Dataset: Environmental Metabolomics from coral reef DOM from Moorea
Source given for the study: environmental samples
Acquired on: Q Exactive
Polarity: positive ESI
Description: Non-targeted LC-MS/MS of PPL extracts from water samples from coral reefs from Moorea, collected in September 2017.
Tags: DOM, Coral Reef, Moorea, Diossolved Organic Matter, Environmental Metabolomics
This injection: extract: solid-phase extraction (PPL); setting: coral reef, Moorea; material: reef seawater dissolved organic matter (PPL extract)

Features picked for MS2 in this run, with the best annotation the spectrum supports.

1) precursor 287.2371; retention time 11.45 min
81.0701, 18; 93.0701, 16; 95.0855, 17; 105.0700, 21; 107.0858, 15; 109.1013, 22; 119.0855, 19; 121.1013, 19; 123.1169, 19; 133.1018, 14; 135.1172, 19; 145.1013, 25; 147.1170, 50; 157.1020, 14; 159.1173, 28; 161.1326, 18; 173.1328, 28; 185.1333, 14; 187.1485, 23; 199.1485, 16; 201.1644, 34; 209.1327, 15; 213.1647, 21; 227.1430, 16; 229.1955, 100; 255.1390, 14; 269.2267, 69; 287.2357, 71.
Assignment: Ion formula C20H31O+; adduct and structure open.
Assigned peaks: 287.2357: C20H31O+ (precursor); 269.2267: C20H29+ (H2O lost); 229.1955: C17H25+ (C3H6O lost); 213.1647: C16H21+ (C4H10O lost); 201.1644: C15H21+ (C5H10O lost); 199.1485: C15H19+ (C5H12O lost); 187.1485: C14H19+; 185.1333: C14H17+; 173.1328: C13H17+; 161.1326: C12H17+; 159.1173: C12H15+; 157.1020: C12H13+; 147.1170: C11H15+; 135.1172: C10H15+; 133.1018: C10H13+; 123.1169: C9H15+; 121.1013: C9H13+; 119.0855: C9H11+; 109.1013: C8H13+; 107.0858: C8H11+; 105.0700: C8H9+; 95.0855: C7H11+; 93.0701: C7H9+; 81.0701: C6H9+

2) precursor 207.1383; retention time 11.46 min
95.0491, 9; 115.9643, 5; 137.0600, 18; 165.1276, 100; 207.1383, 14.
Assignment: Ion formula C13H19O2+; adduct and structure open.
Assigned peaks: 207.1383: C13H19O2+ (precursor); 165.1276: C11H17O+ (C2H2O lost); 137.0600: C8H9O2+ (C5H10 lost); 95.0491: C6H7O+

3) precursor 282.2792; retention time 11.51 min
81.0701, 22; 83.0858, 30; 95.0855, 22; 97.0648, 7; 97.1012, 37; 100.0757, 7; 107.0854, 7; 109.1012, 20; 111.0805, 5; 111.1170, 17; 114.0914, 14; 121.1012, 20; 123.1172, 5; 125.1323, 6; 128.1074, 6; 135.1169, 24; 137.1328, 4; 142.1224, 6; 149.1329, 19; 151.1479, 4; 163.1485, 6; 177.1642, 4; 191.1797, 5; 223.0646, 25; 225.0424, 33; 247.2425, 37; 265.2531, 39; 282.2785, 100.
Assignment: Ion formula C18H36NO+; adduct and structure open. Likely class: Fatty Acyls. Possibly formed in the source.
Assigned peaks: 282.2785: C18H36NO+ (precursor); 265.2531: C18H33O+ (NH3 lost); 247.2425: C18H31+ (H2O + NH3 lost); 151.1479: C11H19+; 149.1329: C11H17+; 142.1224: C8H16NO+; 137.1328: C10H17+; 135.1169: C10H15+; 128.1074: C7H14NO+; 125.1323: C9H17+; 123.1172: C9H15+; 121.1012: C9H13+; 114.0914: C6H12NO+; 111.1170: C8H15+; 111.0805: C7H11O+; 109.1012: C8H13+; 107.0854: C8H11+; 100.0757: C5H10NO+; 97.1012: C7H13+; 97.0648: C6H9O+; 95.0855: C7H11+; 83.0858: C6H11+; 81.0701: C6H9+

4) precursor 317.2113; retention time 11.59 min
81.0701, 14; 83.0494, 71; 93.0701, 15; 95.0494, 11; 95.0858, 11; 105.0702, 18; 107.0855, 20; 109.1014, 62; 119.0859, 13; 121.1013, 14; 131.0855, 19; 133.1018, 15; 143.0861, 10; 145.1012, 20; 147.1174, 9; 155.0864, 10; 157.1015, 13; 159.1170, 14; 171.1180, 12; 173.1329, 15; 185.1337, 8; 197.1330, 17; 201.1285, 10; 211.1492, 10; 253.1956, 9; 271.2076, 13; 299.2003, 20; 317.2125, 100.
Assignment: Ion formula C20H29O3+; adduct and structure open.
Assigned peaks: 317.2125: C20H29O3+ (precursor); 299.2003: C20H27O2+ (H2O lost); 253.1956: C19H25+ (CH2O2 + H2O lost); 211.1492: C16H19+; 201.1285: C14H17O+; 197.1330: C15H17+; 185.1337: C14H17+; 173.1329: C13H17+; 171.1180: C13H15+; 159.1170: C12H15+; 157.1015: C12H13+; 155.0864: C12H11+; 147.1174: C11H15+; 143.0861: C11H11+; 133.1018: C10H13+; 121.1013: C9H13+; 119.0859: C9H11+; 109.1014: C8H13+; 107.0855: C8H11+; 105.0702: C8H9+; 95.0858: C7H11+; 95.0494: C6H7O+; 93.0701: C7H9+; 83.0494: C5H7O+; 81.0701: C6H9+

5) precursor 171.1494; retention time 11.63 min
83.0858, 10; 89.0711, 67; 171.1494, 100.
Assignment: Likely formula C9H18N2O ([M+H]+, ion C9H19N2O+).
Structure candidates for C9H18N2O [M+H]+, most likely first: 2-amino-N-cyclohexylpropanamide, CC(N)C(=O)NC1CCCCC1, p=8%; 2-(methylamino)-N-(1-methylcyclopentyl)acetamide, CNCC(=O)NC1(C)CCCC1, p=4%; 1-Cyclohexyl-3-ethylurea, CCNC(=O)NC1CCCCC1, p=4%; something else, p=84%
Assigned peaks: 171.1494: C9H19N2O+ (precursor); 89.0711: C3H9N2O+ (C6H10 lost); 83.0858: C6H11+ (C3H8N2O lost)

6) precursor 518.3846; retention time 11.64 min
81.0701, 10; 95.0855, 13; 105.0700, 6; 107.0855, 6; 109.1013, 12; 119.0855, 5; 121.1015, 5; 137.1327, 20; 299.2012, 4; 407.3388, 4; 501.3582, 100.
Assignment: Likely formula C31H48O5 ([M+NH4]+, ion C31H52NO5+).
Assigned peaks: 501.3582: C31H49O5+ (NH3 lost); 299.2012: C20H27O2+; 137.1327: C10H17+; 121.1015: C9H13+; 119.0855: C9H11+; 109.1013: C8H13+; 107.0855: C8H11+; 105.0700: C8H9+; 95.0855: C7H11+; 81.0701: C6H9+

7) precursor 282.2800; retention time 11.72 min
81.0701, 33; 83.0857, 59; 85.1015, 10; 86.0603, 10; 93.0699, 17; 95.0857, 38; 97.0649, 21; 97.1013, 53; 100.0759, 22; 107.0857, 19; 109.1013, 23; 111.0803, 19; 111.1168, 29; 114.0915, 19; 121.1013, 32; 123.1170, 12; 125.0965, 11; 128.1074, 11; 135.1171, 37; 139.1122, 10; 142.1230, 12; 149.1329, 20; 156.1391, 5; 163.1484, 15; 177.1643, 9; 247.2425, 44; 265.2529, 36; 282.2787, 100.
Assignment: Ion formula C18H36NO+; adduct and structure open. Likely class: Fatty Acyls.
Assigned peaks: 282.2787: C18H36NO+ (precursor); 265.2529: C18H33O+ (NH3 lost); 247.2425: C18H31+ (H2O + NH3 lost); 156.1391: C9H18NO+; 149.1329: C11H17+; 142.1230: C8H16NO+; 139.1122: C9H15O+; 135.1171: C10H15+; 128.1074: C7H14NO+; 125.0965: C8H13O+; 123.1170: C9H15+; 121.1013: C9H13+; 114.0915: C6H12NO+; 111.1168: C8H15+; 111.0803: C7H11O+; 109.1013: C8H13+; 107.0857: C8H11+; 100.0759: C5H10NO+; 97.1013: C7H13+; 97.0649: C6H9O+; 95.0857: C7H11+; 93.0699: C7H9+; 86.0603: C4H8NO+; 85.1015: C6H13+; 83.0857: C6H11+; 81.0701: C6H9+

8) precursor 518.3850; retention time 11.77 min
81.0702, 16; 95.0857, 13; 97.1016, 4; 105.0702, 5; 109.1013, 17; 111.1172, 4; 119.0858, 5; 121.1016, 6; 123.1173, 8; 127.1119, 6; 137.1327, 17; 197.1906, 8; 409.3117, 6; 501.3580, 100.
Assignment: Likely formula C31H48O5 ([M+NH4]+, ion C31H52NO5+).
Assigned peaks: 501.3580: C31H49O5+ (NH3 lost); 409.3117: C28H41O2+; 197.1906: C13H25O+; 137.1327: C10H17+; 127.1119: C8H15O+; 123.1173: C9H15+; 121.1016: C9H13+; 119.0858: C9H11+; 111.1172: C8H15+; 109.1013: C8H13+; 105.0702: C8H9+; 97.1016: C7H13+; 95.0857: C7H11+; 81.0702: C6H9+
